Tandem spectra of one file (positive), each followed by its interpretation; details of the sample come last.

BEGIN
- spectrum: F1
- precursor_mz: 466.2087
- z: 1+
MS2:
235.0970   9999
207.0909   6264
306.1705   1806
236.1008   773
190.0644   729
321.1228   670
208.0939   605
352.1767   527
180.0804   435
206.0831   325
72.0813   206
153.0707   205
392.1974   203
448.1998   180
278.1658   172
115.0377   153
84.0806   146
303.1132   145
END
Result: C24H28N5O5+; most likely C24H27N5O5 as [M+H]+. No structure assigned.
Structure candidates for C24H27N5O5 [M+H]+, most likely first: 22% CC(C)C(C(=O)O)N(Cc1ccc(-c2ccccc2-c2nn[nH]n2)cc1)C(=O)CCCC(=O)O (in silico); 78% something else
Assigned peaks: 180.0804 = C13H10N+; 190.0644 = C14H8N+; 207.0909 = C14H11N2+; 321.1228 = C19H17N2O3+ (loss of C5H11N3O2); 352.1767 = C19H22N5O2+ (loss of C5H6O3)

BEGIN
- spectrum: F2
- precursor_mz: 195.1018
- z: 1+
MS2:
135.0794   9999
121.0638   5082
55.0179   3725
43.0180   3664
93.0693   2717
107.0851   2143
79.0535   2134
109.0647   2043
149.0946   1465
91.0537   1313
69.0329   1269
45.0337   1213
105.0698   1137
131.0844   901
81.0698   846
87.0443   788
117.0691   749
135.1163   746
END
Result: Ion formula C11H15O3+; adduct and structure open.
Assigned peaks: 43.0180 = C2H3O+ (loss of C9H12O2); 45.0337 = C2H5O+ (loss of C9H10O2); 55.0179 = C3H3O+ (loss of C8H12O2); 69.0329 = C4H5O+ (loss of C7H10O2); 79.0535 = C6H7+ (loss of C5H8O3); 81.0698 = C6H9+ (loss of C5H6O3); 87.0443 = C4H7O2+ (loss of C7H8O); 91.0537 = C7H7+ (loss of C4H8O3); 93.0693 = C7H9+ (loss of C4H6O3); 105.0698 = C8H9+ (loss of C3H6O3); 107.0851 = C8H11+ (loss of C3H4O3); 109.0647 = C7H9O+ (loss of C4H6O2); 117.0691 = C9H9+ (loss of C2H6O3); 121.0638 = C8H9O+ (loss of C3H6O2); 135.0794 = C9H11O+ (loss of C2H4O2)

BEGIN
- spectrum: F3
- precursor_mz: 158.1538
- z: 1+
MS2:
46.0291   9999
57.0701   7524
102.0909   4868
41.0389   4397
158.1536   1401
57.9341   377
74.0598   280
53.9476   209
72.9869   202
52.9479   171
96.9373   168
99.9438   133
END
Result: C9H20NO+; most likely C9H19NO as [M+H]+. No structure assigned. Class: Carboxylic acids and derivatives.
Assigned peaks: 41.0389 = C3H5+ (loss of C6H15NO); 46.0291 = CH4NO+ (loss of C8H16); 57.0701 = C4H9+ (loss of C5H11NO); 102.0909 = C5H12NO+ (loss of C4H8); 158.1536 = C9H20NO+ precursor

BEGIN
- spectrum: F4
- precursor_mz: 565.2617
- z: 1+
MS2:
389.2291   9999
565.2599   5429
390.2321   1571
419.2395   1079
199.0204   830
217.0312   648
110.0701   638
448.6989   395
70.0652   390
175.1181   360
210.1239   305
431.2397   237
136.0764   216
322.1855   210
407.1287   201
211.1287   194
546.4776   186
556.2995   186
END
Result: C27H42NaO11+; most likely C27H42O11 as [M+Na]+. No structure assigned.
Structure candidates for C27H42O11 [M+Na]+, most likely first: 21% Cortolone-3-glucuronide, CC12CC(OC3OC(C(=O)O)C(O)C(O)C3O)CCC1CCC1C2C(=O)CC2(C)C1CCC2(O)C(O)CO; 11% CC12CCC(O)CC1CCC1C2C(O)CC2(C)C1CCC2(O)C(=O)COC1OC(C(=O)O)C(O)C(O)C1O; 8% CC12CCC(OC3OC(C(=O)O)C(O)C(O)C3O)CC1CCC1C2C(O)CC2(C)C1CCC2(O)C(=O)CO; 5% CC12CC(=O)C(OC3OC(C(=O)O)C(O)C(O)C3O)CC1CCC1C2C(O)CC2(C)C1CCC2(O)CCO; 55% something else
Assigned peaks: 199.0204 = C6H8NaO6+; 217.0312 = C6H10NaO7+; 389.2291 = C21H34NaO5+ (loss of C6H8O6); 419.2395 = C22H36NaO6+ (loss of C5H6O5); 565.2599 = C27H42NaO11+ precursor

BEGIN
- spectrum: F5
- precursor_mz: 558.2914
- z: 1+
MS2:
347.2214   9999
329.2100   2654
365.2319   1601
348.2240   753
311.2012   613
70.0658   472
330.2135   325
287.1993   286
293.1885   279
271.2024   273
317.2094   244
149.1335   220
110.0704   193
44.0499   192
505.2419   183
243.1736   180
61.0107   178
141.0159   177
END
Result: C27H44NO11+; most likely C27H40O11 as [M+NH4]+. No structure assigned.
Structure candidates for C27H40O11 [M+NH4]+, most likely first: 38% CC12CCC(OC3OC(C(=O)O)C(O)C(O)C3O)CC1CCC1C2C(=O)CC2(C)C1CCC2(O)C(=O)CO; 21% CC12CCC(O)CC1CCC1C2C(=O)CC2(C)C1CCC2(O)C(=O)COC1OC(C(=O)O)C(O)C(O)C1O; 4% Tetrahydroaldosterone-3-glucuronide, CC12CCC(OC3OC(C(=O)O)C(O)C(O)C3O)CC1CCC1C2C2CC3(C(O)O2)C(C(=O)CO)CCC13; 37% something else
Assigned peaks: 329.2100 = C21H29O3+; 347.2214 = C21H31O4+; 365.2319 = C21H33O5+ (loss of C6H11NO6)

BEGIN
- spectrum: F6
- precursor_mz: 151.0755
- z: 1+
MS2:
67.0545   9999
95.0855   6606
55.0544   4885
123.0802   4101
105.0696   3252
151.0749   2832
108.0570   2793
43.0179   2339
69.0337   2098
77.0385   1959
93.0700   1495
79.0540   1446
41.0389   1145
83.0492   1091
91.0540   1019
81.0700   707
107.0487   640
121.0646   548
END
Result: Ion formula C9H11O2+; adduct and structure open.
Assigned peaks: 41.0389 = C3H5+ (loss of C6H6O2); 43.0179 = C2H3O+ (loss of C7H8O); 55.0544 = C4H7+ (loss of C5H4O2); 67.0545 = C5H7+ (loss of C4H4O2); 69.0337 = C4H5O+ (loss of C5H6O); 77.0385 = C6H5+ (loss of C3H6O2); 79.0540 = C6H7+ (loss of C3H4O2); 81.0700 = C6H9+ (loss of C3H2O2); 83.0492 = C5H7O+ (loss of C4H4O); 91.0540 = C7H7+ (loss of C2H4O2); 93.0700 = C7H9+ (loss of C2H2O2); 95.0855 = C7H11+ (loss of C2O2); 105.0696 = C8H9+ (loss of CH2O2); 107.0487 = C7H7O+ (loss of C2H4O); 108.0570 = C7H8O+•; 121.0646 = C8H9O+ (loss of CH2O); 123.0802 = C8H11O+ (loss of CO); 151.0749 = C9H11O2+ precursor

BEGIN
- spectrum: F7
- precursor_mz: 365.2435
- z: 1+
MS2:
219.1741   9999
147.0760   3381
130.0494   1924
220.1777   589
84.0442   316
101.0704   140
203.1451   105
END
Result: C20H33N2O4+; most likely C20H32N2O4 as [M+H]+. No structure assigned. Class: Carboxylic acids and derivatives.
Structure candidates for C20H32N2O4 [M+H]+, most likely first: 22% CC(C)(C)c1cc(CNC(CCC(N)=O)C(=O)O)cc(C(C)(C)C)c1O (in silico); 78% something else
Assigned peaks: 130.0494 = C5H8NO3+; 147.0760 = C5H11N2O3+; 219.1741 = C15H23O+ (loss of C5H10N2O3)

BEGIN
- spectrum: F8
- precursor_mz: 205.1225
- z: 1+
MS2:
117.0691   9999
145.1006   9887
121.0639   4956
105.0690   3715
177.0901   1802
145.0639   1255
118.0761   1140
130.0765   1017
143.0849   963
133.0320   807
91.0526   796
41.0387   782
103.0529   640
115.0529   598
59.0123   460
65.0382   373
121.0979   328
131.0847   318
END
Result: Ion formula C13H17O2+; adduct and structure open.
Assigned peaks: 41.0387 = C3H5+ (loss of C10H12O2); 59.0123 = C2H3O2+ (loss of C11H14); 105.0690 = C8H9+ (loss of C5H8O2); 117.0691 = C9H9+ (loss of C4H8O2); 121.0639 = C8H9O+ (loss of C5H8O); 143.0849 = C11H11+ (loss of C2H6O2); 145.0639 = C10H9O+ (loss of C3H8O); 145.1006 = C11H13+ (loss of C2H4O2); 177.0901 = C11H13O2+ (loss of C2H4)

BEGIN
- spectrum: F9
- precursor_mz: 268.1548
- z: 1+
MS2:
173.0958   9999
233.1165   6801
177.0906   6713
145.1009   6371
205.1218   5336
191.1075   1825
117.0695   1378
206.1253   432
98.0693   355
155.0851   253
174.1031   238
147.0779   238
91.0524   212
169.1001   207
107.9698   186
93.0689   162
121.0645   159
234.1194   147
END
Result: C14H22NO4+; most likely C14H18O4 as [M+NH4]+. No structure assigned.
Structure candidates for C14H18O4 [M+NH4]+, most likely first: 17% COC(=O)C(C)c1ccc(CC(C)C(=O)O)cc1 (in silico); 83% something else
Assigned peaks: 117.0695 = C9H9+ (loss of C5H13NO4); 145.1009 = C11H13+ (loss of C3H9NO4); 173.0958 = C12H13O+ (loss of C2H9NO3); 177.0906 = C11H13O2+ (loss of C3H9NO2); 205.1218 = C13H17O2+ (loss of CH5NO2); 233.1165 = C14H17O3+ (loss of H2O + NH3)

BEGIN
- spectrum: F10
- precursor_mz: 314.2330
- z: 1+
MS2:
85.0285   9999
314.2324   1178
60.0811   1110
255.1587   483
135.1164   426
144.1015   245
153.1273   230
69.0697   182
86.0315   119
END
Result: C17H32NO4, seen as [M]+: CAR 10:1.
Assigned peaks: 60.0811 = C3H10N+; 85.0285 = C4H5O2+; 135.1164 = C10H15+ (loss of C7H17NO4); 153.1273 = C10H17O+ (loss of C7H15NO3); 255.1587 = C14H23O4+ (loss of C3H9N); 314.2324 = C17H32NO4+ precursor

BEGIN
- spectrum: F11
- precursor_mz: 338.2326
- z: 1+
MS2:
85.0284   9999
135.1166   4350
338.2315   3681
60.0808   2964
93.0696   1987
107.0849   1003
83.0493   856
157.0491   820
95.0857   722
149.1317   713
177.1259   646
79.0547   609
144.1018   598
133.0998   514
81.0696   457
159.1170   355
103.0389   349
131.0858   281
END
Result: Level 3: CAR 12:3 | C19H31NO4 | [M+H]+.
Assigned peaks: 60.0808 = C3H10N+; 79.0547 = C6H7+; 81.0696 = C6H9+; 83.0493 = C5H7O+; 85.0284 = C4H5O2+; 93.0696 = C7H9+; 95.0857 = C7H11+; 107.0849 = C8H11+; 135.1166 = C10H15+; 144.1018 = C7H14NO2+ (loss of C12H18O2); 149.1317 = C11H17+ (loss of C8H15NO4); 157.0491 = C7H9O4+ (loss of C12H23N); 338.2315 = C19H32NO4+ precursor

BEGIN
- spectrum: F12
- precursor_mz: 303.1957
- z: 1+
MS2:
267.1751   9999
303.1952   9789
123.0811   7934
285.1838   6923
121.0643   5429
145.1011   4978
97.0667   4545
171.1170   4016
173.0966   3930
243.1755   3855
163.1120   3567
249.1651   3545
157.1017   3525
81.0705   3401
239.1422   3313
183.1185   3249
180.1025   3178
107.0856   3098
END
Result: Ion formula C19H27O3+; adduct and structure open.
Structure candidates for C19H26O3 [M+H]+, most likely first: 30% 4-Androsten-11beta-ol-3,17-dione, CC12CC(O)C3C(CC=C4CC(=O)CCC43C)C1CCC2=O; 9% CC12CC(=O)CC1C1CCC3=CC(=O)CCC3(C)C1C(O)C2; 7% 9alpha-hydroxy-androst-4-ene-3,17-dione, CC12CCC3(O)C(CCC4=CC(=O)CCC43C)C1CCC2=O; 54% something else
Assigned peaks: 81.0705 = C6H9+; 107.0856 = C8H11+ (loss of C11H16O3); 121.0643 = C8H9O+ (loss of C11H18O2); 123.0811 = C8H11O+ (loss of C11H16O2); 145.1011 = C11H13+ (loss of C8H14O3); 157.1017 = C12H13+ (loss of C7H14O3); 163.1120 = C11H15O+ (loss of C8H12O2); 171.1170 = C13H15+ (loss of C6H12O3); 173.0966 = C12H13O+ (loss of C7H14O2); 239.1422 = C17H19O+ (loss of C2H8O2); 267.1751 = C19H23O+ (loss of 2 H2O); 285.1838 = C19H25O2+ (loss of H2O); 303.1952 = C19H27O3+ precursor

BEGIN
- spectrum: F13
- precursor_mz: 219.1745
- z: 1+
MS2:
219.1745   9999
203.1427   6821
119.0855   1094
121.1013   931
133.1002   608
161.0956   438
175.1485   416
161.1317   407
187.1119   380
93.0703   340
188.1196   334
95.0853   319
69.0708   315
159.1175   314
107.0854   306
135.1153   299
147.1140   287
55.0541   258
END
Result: Ion formula C15H23O+; adduct and structure open.
Assigned peaks: 69.0708 = C5H9+ (loss of C10H14O); 93.0703 = C7H9+ (loss of C8H14O); 95.0853 = C7H11+ (loss of C8H12O); 107.0854 = C8H11+ (loss of C7H12O); 119.0855 = C9H11+ (loss of C6H12O); 121.1013 = C9H13+ (loss of C6H10O); 133.1002 = C10H13+ (loss of C5H10O); 159.1175 = C12H15+ (loss of C3H8O); 161.0956 = C11H13O+ (loss of C4H10); 161.1317 = C12H17+ (loss of C3H6O); 175.1485 = C13H19+ (loss of C2H4O); 203.1427 = C14H19O+ (loss of CH4); 219.1745 = C15H23O+ precursor

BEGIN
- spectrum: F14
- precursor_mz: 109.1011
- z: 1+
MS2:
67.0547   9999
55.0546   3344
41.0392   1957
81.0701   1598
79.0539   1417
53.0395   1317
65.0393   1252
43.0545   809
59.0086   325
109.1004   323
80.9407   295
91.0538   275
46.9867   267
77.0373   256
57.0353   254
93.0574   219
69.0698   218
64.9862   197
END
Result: Ion formula C8H13+; adduct and structure open.
Assigned peaks: 41.0392 = C3H5+ (loss of C5H8); 43.0545 = C3H7+ (loss of C5H6); 53.0395 = C4H5+ (loss of C4H8); 55.0546 = C4H7+ (loss of C4H6); 65.0393 = C5H5+ (loss of C3H8); 67.0547 = C5H7+ (loss of C3H6); 79.0539 = C6H7+ (loss of C2H6); 81.0701 = C6H9+ (loss of C2H4); 109.1004 = C8H13+ precursor

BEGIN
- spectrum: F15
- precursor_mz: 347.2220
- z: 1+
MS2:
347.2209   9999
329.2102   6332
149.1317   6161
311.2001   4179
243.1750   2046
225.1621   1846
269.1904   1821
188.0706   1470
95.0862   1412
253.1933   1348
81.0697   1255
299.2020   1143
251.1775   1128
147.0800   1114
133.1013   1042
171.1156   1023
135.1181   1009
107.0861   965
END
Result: Ion formula C21H31O4+; adduct and structure open.
Structure candidates for C21H30O4 [M+H]+, most likely first: 23% 21-hydroxy-5beta-pregnane-3,11,20-trione, CC12CC(=O)C3C(CCC4CC(=O)CCC43C)C1CCC2C(=O)CO; 4% CC(=O)C1(O)CCC2C3CCC45OC4C(=O)CCC5(C)C3CCC21C; 4% CC(=O)C1(O)CCC2(C)C(CC(=O)C3C4CCC(=O)C4(C)CCC32)C1; 69% something else
Assigned peaks: 81.0697 = C6H9+; 95.0862 = C7H11+; 107.0861 = C8H11+; 133.1013 = C10H13+; 147.0800 = C10H11O+; 149.1317 = C11H17+ (loss of C10H14O4); 171.1156 = C13H15+ (loss of C8H16O4); 243.1750 = C17H23O+ (loss of C4H8O3); 269.1904 = C19H25O+ (loss of C2H6O3); 311.2001 = C21H27O2+ (loss of 2 H2O); 329.2102 = C21H29O3+ (loss of H2O); 347.2209 = C21H31O4+ precursor

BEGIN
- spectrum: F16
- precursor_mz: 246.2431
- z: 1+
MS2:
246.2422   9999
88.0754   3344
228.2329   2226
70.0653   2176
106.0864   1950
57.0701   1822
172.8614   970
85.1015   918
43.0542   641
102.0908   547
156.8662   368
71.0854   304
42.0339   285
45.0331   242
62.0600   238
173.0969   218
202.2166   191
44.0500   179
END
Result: Ion formula C14H32NO2+; adduct and structure open.
Assigned peaks: 43.0542 = C3H7+; 45.0331 = C2H5O+; 57.0701 = C4H9+ (loss of C10H23NO2); 71.0854 = C5H11+ (loss of C9H21NO2); 85.1015 = C6H13+ (loss of C8H19NO2); 202.2166 = C12H28NO+ (loss of C2H4O); 228.2329 = C14H30NO+ (loss of H2O); 246.2422 = C14H32NO2+ precursor

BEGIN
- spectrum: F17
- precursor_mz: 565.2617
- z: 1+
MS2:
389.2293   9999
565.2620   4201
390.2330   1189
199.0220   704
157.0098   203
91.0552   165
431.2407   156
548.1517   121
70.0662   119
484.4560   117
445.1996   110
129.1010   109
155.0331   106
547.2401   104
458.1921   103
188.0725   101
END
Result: C27H42NaO11+; most likely C27H42O11 as [M+Na]+. No structure assigned. Class: Steroids and steroid derivatives.
Structure candidates for C27H42O11 [M+Na]+, most likely first: 21% Cortolone-3-glucuronide, CC12CC(OC3OC(C(=O)O)C(O)C(O)C3O)CCC1CCC1C2C(=O)CC2(C)C1CCC2(O)C(O)CO; 11% CC12CCC(O)CC1CCC1C2C(O)CC2(C)C1CCC2(O)C(=O)COC1OC(C(=O)O)C(O)C(O)C1O; 8% CC12CCC(OC3OC(C(=O)O)C(O)C(O)C3O)CC1CCC1C2C(O)CC2(C)C1CCC2(O)C(=O)CO; 5% CC12CC(=O)C(OC3OC(C(=O)O)C(O)C(O)C3O)CC1CCC1C2C(O)CC2(C)C1CCC2(O)CCO; 55% something else
Assigned peaks: 199.0220 = C6H8NaO6+; 389.2293 = C21H34NaO5+ (loss of C6H8O6); 565.2620 = C27H42NaO11+ precursor

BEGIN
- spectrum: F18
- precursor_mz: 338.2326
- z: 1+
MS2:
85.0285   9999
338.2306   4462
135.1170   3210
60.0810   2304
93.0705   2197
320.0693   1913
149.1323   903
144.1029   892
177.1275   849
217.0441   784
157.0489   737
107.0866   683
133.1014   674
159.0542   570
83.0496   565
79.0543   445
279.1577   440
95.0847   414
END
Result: Lipid: CAR 12:3 (C19H31NO4, [M+H]+).
Assigned peaks: 60.0810 = C3H10N+; 79.0543 = C6H7+; 83.0496 = C5H7O+; 85.0285 = C4H5O2+; 93.0705 = C7H9+; 95.0847 = C7H11+; 133.1014 = C10H13+; 135.1170 = C10H15+; 149.1323 = C11H17+ (loss of C8H15NO4); 157.0489 = C7H9O4+ (loss of C12H23N); 177.1275 = C12H17O+ (loss of C7H15NO3); 279.1577 = C16H23O4+ (loss of C3H9N); 338.2306 = C19H32NO4+ precursor

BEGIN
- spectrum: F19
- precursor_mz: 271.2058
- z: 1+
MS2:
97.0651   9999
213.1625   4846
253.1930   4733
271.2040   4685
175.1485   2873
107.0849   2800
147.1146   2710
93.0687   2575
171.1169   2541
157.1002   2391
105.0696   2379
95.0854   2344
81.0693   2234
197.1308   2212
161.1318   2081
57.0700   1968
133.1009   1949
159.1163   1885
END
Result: Ion formula C19H27O+; adduct and structure open. Class: Steroids and steroid derivatives.
Structure candidates, most likely first: 30% Dehydroepiandrosterone, CC12CCC3C(CC=C4CC(O)CCC43C)C1CCC2=O as [M+H-H2O]+; 7% CC12CCCC=C1CCC1C2=CCC2(C)C(=O)CCC12 as [M+H]+; 5% CC12CCC3C(C(O)C=C4CCCCC43C)C1CCC2=O as [M+H-H2O]+; 4% CC12CCC3C(CC=C4CCCC(O)C43C)C1CCC2=O as [M+H-H2O]+; 3% CC12CCC3C(CC=C4CCC(O)CC43C)C1CCC2=O as [M+H-H2O]+; 51% something else
Assigned peaks: 57.0700 = C4H9+; 81.0693 = C6H9+ (loss of C13H18O); 95.0854 = C7H11+ (loss of C12H16O); 97.0651 = C6H9O+ (loss of C13H18); 105.0696 = C8H9+ (loss of C11H18O); 107.0849 = C8H11+ (loss of C11H16O); 133.1009 = C10H13+ (loss of C9H14O); 157.1002 = C12H13+ (loss of C7H14O); 159.1163 = C12H15+ (loss of C7H12O); 161.1318 = C12H17+ (loss of C7H10O); 171.1169 = C13H15+ (loss of C6H12O); 175.1485 = C13H19+ (loss of C6H8O); 213.1625 = C16H21+ (loss of C3H6O); 271.2040 = C19H27O+ precursor

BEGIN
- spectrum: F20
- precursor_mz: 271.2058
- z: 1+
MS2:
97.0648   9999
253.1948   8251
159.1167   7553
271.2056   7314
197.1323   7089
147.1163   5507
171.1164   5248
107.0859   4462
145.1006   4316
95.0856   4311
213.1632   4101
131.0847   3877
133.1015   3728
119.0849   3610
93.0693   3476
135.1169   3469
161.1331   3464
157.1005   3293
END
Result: Ion formula C19H27O+; adduct and structure open.
Structure candidates, most likely first: 30% Dehydroepiandrosterone, CC12CCC3C(CC=C4CC(O)CCC43C)C1CCC2=O as [M+H-H2O]+; 7% CC12CCCC=C1CCC1C2=CCC2(C)C(=O)CCC12 as [M+H]+; 5% CC12CCC3C(C(O)C=C4CCCCC43C)C1CCC2=O as [M+H-H2O]+; 4% CC12CCC3C(CC=C4CCCC(O)C43C)C1CCC2=O as [M+H-H2O]+; 3% CC12CCC3C(CC=C4CCC(O)CC43C)C1CCC2=O as [M+H-H2O]+; 51% something else
Assigned peaks: 93.0693 = C7H9+ (loss of C12H18O); 95.0856 = C7H11+ (loss of C12H16O); 97.0648 = C6H9O+ (loss of C13H18); 107.0859 = C8H11+ (loss of C11H16O); 119.0849 = C9H11+ (loss of C10H16O); 131.0847 = C10H11+ (loss of C9H16O); 133.1015 = C10H13+ (loss of C9H14O); 135.1169 = C10H15+ (loss of C9H12O); 145.1006 = C11H13+ (loss of C8H14O); 147.1163 = C11H15+ (loss of C8H12O); 157.1005 = C12H13+ (loss of C7H14O); 159.1167 = C12H15+ (loss of C7H12O); 161.1331 = C12H17+ (loss of C7H10O); 171.1164 = C13H15+ (loss of C6H12O); 197.1323 = C15H17+ (loss of C4H10O); 213.1632 = C16H21+ (loss of C3H6O); 253.1948 = C19H25+ (loss of H2O); 271.2056 = C19H27O+ precursor

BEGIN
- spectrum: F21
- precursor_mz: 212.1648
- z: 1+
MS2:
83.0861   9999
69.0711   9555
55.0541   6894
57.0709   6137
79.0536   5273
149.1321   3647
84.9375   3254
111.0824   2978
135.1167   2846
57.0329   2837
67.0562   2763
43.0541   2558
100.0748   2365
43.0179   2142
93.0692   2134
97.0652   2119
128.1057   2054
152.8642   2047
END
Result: Ion formula C12H22NO2+; adduct and structure open.
Assigned peaks: 43.0179 = C2H3O+ (loss of C10H19NO); 43.0541 = C3H7+ (loss of C9H15NO2); 55.0541 = C4H7+ (loss of C8H15NO2); 57.0329 = C3H5O+ (loss of C9H17NO); 79.0536 = C6H7+ (loss of C6H15NO2); 83.0861 = C6H11+ (loss of C6H11NO2); 93.0692 = C7H9+ (loss of C5H13NO2); 97.0652 = C6H9O+ (loss of C6H13NO); 100.0748 = C5H10NO+ (loss of C7H12O); 135.1167 = C10H15+ (loss of C2H7NO2); 149.1321 = C11H17+ (loss of CH5NO2)

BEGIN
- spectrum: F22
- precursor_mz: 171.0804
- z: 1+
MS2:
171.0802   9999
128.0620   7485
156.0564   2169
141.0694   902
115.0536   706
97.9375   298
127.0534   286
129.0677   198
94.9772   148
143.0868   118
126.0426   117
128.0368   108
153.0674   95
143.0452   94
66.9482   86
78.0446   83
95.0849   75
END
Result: Ion formula C12H11O+; adduct and structure open.
Assigned peaks: 115.0536 = C9H7+ (loss of C3H4O); 128.0620 = C10H8+•; 141.0694 = C11H9+ (loss of CH2O); 156.0564 = C11H8O+•; 171.0802 = C12H11O+ precursor

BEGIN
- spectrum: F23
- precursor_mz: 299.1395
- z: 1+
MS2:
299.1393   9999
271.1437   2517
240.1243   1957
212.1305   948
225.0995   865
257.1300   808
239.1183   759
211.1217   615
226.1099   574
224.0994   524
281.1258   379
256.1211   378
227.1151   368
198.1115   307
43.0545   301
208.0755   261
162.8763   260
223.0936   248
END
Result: Ion formula probably C17H19N2O3+.
Assigned peaks: 43.0545 = C3H7+; 208.0755 = C14H10NO+ (loss of C3H9NO2); 211.1217 = C14H15N2+ (loss of C3H4O3); 212.1305 = C14H16N2+•; 226.1099 = C14H14N2O+•; 239.1183 = C15H15N2O+ (loss of C2H4O2); 240.1243 = C15H16N2O+•; 256.1211 = C15H16N2O2+•; 271.1437 = C16H19N2O2+ (loss of CO); 299.1393 = C17H19N2O3+ precursor

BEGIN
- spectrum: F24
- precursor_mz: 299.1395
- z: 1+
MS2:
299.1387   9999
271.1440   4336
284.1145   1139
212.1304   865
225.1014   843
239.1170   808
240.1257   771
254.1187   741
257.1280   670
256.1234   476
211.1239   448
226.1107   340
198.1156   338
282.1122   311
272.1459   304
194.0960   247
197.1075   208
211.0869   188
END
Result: Formula C17H18N2O3 ([M+H]+), rings plus double bonds: 10. No structure assigned.
Assigned peaks: 194.0960 = C14H12N+ (loss of C3H7NO3); 197.1075 = C13H13N2+ (loss of C4H6O3); 211.0869 = C13H11N2O+ (loss of C4H8O2); 212.1304 = C14H16N2+•; 225.1014 = C14H13N2O+ (loss of C3H6O2); 239.1170 = C15H15N2O+ (loss of C2H4O2); 240.1257 = C15H16N2O+•; 257.1280 = C15H17N2O2+ (loss of C2H2O); 271.1440 = C16H19N2O2+ (loss of CO); 282.1122 = C17H16NO3+ (loss of NH3); 284.1145 = C16H16N2O3+•; 299.1387 = C17H19N2O3+ precursor

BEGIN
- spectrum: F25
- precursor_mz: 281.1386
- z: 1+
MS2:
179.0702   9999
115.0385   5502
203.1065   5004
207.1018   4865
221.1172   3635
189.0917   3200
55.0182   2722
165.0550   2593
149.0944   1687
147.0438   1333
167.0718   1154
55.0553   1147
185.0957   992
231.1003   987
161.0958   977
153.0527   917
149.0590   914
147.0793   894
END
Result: Ion formula C15H21O5+; adduct and structure open.
Assigned peaks: 55.0182 = C3H3O+; 115.0385 = C5H7O3+ (loss of C10H14O2); 147.0438 = C9H7O2+ (loss of C6H14O3); 147.0793 = C10H11O+ (loss of C5H10O4); 149.0590 = C9H9O2+ (loss of C6H12O3); 161.0958 = C11H13O+ (loss of C4H8O4); 165.0550 = C9H9O3+ (loss of C6H12O2); 179.0702 = C10H11O3+ (loss of C5H10O2); 185.0957 = C13H13O+ (loss of C2H8O4); 189.0917 = C12H13O2+ (loss of C3H8O3); 203.1065 = C13H15O2+ (loss of C2H6O3); 207.1018 = C12H15O3+ (loss of C3H6O2); 221.1172 = C13H17O3+ (loss of C2H4O2); 231.1003 = C14H15O3+ (loss of CH6O2)

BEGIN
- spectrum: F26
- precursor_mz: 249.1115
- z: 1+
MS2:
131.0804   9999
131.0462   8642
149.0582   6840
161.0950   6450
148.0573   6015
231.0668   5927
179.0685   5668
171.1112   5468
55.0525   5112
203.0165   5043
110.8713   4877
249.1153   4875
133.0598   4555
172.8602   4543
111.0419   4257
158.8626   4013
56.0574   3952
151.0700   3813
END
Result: Unassigned.

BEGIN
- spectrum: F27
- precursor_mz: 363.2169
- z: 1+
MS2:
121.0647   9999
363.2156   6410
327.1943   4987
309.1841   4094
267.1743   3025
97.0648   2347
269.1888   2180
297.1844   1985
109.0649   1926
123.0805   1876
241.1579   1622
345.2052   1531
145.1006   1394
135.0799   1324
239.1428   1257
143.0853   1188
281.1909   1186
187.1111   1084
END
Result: Putatively Hydrocortisone (C21H30O5, [M+H]+): CC12CCC(=O)C=C1CCC1C2C(O)CC2(C)C1CCC2(O)C(=O)CO No standard was run, so an isomer is possible.
Assigned peaks: 97.0648 = C6H9O+; 109.0649 = C7H9O+; 121.0647 = C8H9O+; 123.0805 = C8H11O+; 135.0799 = C9H11O+; 143.0853 = C11H11+; 145.1006 = C11H13+; 187.1111 = C13H15O+ (loss of C8H16O4); 241.1579 = C17H21O+ (loss of C4H10O4); 267.1743 = C19H23O+ (loss of C2H8O4); 269.1888 = C19H25O+ (loss of C2H6O4); 281.1909 = C20H25O+ (loss of CH6O4); 297.1844 = C20H25O2+ (loss of CH6O3); 309.1841 = C21H25O2+ (loss of 3 H2O); 327.1943 = C21H27O3+ (loss of 2 H2O); 345.2052 = C21H29O4+ (loss of H2O); 363.2156 = C21H31O5+ precursor

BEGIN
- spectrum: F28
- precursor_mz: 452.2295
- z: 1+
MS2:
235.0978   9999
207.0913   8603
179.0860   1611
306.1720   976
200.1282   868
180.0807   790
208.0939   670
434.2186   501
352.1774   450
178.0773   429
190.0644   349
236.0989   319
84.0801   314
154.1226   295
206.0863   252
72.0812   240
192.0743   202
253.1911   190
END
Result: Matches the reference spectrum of Valeryl-4-hydroxyvalsartan. Formula C24H29N5O4, ion [M+H]+, structure CC(O)CCC(=O)N(Cc1ccc(-c2ccccc2-c2nn[nH]n2)cc1)C(C(=O)O)C(C)C. A positional isomer or stereoisomer could give the same spectrum.
Assigned peaks: 72.0812 = C4H10N+ valine immonium; 84.0801 = C5H10N+; 154.1226 = C9H16NO+; 179.0860 = C14H11+; 180.0807 = C13H10N+; 190.0644 = C14H8N+; 200.1282 = C10H18NO3+; 207.0913 = C14H11N2+; 235.0978 = C14H11N4+; 306.1720 = C18H20N5+ (loss of C6H10O4); 352.1774 = C19H22N5O2+ (loss of C5H8O2); 434.2186 = C24H28N5O3+ (loss of H2O)

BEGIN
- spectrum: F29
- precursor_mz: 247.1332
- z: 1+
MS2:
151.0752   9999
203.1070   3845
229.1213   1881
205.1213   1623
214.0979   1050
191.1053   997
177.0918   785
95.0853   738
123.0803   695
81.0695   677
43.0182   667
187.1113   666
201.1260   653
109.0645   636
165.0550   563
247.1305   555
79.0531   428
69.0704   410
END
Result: Ion formula C15H19O3+; adduct and structure open.
Assigned peaks: 43.0182 = C2H3O+; 69.0704 = C5H9+ (loss of C10H10O3); 81.0695 = C6H9+ (loss of C9H10O3); 95.0853 = C7H11+ (loss of C8H8O3); 109.0645 = C7H9O+ (loss of C8H10O2); 123.0803 = C8H11O+ (loss of C7H8O2); 151.0752 = C9H11O2+ (loss of C6H8O); 165.0550 = C9H9O3+ (loss of C6H10); 187.1113 = C13H15O+ (loss of C2H4O2); 203.1070 = C13H15O2+ (loss of C2H4O); 205.1213 = C13H17O2+ (loss of C2H2O); 214.0979 = C14H14O2+•; 229.1213 = C15H17O2+ (loss of H2O); 247.1305 = C15H19O3+ precursor

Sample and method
Sample origin: Homo sapiens
MS platform: 6545 Q-TOF LC/MS
This injection: dose: 30 uL injection
Title: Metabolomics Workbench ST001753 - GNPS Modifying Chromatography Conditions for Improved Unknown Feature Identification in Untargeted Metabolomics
Keywords: GNPS
MassIVE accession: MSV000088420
